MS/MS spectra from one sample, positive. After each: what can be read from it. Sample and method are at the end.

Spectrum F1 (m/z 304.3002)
strong (>30%): 91.054 [C7H7+] 212.237 [C14H30N+ loss of C7H8] 304.300 [precursor]
medium (5-30%): 58.066 [C3H8N+]
weak (<5%): 60.003 115.078 201.144
Call: [M]+ of C21H38N: Benzododecinium, CCCCCCCCCCCC[N+](C)(C)Cc1ccccc1, or an isomer much like it. Class: Benzene and substituted derivatives. Eluted at 6.4 min.
Possible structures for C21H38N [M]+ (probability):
  Benzododecinium, CCCCCCCCCCCC[N+](C)(C)Cc1ccccc1 0.97
  not listed 0.03

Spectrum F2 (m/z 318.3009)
strong (>30%): 270.279 [C17H36NO+ loss of CH4O2] 318.300 [precursor]
medium (5-30%): 56.050 [C3H6N+] 74.061 [C3H8NO+] 88.076 [C4H10NO+] 118.086 [C5H12NO2+] 122.082 [C4H12NO3+]
weak (<5%): 71.086 [C5H11+] 71.100 77.913 212.956 280.132
Call: Composition C18H40NO3+; not identified further. Eluted at 5.8 min.
Possible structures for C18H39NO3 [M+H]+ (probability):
  N,N-bis(2-hydroxyethyl)tetradecan-1-amine oxide, CCCCCCCCCCCCCC[N+]([O-])(CCO)CCO 0.27
  not listed 0.73

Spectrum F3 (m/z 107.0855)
strong (>30%): 91.054 [C7H7+ loss of CH4] 105.070 107.086 [precursor]
medium (5-30%): 65.039 [C5H5+ loss of C3H6] 79.054 [C6H7+ loss of C2H4]
weak (<5%): 56.965
Call: Composition C8H11+; not identified further. Eluted at 5.6 min.

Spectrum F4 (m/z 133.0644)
strong (>30%): 105.070 [C8H9+ loss of CO] 133.065 [precursor]
medium (5-30%): 79.055 [C6H7+ loss of C3H2O] 103.054 [C8H7+ loss of CH2O] 123.081
weak (<5%): 89.002 91.054 92.057 95.049 [C6H7O+ loss of C3H2]
Call: Composition C9H9O+; not identified further. Eluted at 5.6 min.

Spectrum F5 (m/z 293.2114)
strong (>30%): 275.201 [C18H27O2+ loss of H2O] 293.211 [precursor]
medium (5-30%): 52.985 81.070 [C6H9+] 90.977 93.070 [C7H9+] 95.086 [C7H11+] 107.086 [C8H11+] 145.101 149.096 159.116 [C12H15+] 215.179 243.148 257.190 [C18H25O+ loss of 2 H2O]
Call: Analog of FA 18:3;O2; mass difference -18.0106, -H2O. Ion formula C18H29O3+. The scaffold is a hypothesis. Eluted at 5.7 min.

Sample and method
Source given for the study: environmental samples
MS platform: Q Exactive
Study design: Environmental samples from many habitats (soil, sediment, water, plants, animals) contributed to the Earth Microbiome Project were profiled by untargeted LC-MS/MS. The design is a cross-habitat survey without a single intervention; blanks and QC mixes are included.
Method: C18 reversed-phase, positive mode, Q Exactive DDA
Material: soil
Data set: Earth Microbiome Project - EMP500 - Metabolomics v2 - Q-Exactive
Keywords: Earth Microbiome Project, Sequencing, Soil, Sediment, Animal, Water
